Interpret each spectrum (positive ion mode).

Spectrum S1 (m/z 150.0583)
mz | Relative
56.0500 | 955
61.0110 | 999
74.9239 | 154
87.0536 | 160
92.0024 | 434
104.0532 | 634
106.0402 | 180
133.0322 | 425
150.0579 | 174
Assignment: Unknown. Retention 27.8 min. Energy setting: 53.

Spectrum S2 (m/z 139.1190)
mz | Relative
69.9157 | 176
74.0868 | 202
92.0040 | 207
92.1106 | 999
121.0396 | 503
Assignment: Not annotated. Retention 28.5 min. Energy setting: 53.

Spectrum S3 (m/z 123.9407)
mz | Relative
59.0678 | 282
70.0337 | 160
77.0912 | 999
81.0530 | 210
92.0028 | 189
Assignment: Not annotated. Retention 28.6 min. Energy setting: 53.

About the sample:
Mass spectrometer: Thermo Q Exactive Orbitrap
Preparation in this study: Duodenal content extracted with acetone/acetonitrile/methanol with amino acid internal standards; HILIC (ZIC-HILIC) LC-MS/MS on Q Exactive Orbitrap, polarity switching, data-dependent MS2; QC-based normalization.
Run type: pooled QC
Sample metadata: treatment group: Quality Control; sample source: Quality Control; chromatography: HILIC; Merck SeQuant ZIC-HILIC (150 x 2.1 mm, 5 µm); material: Duodenum
Data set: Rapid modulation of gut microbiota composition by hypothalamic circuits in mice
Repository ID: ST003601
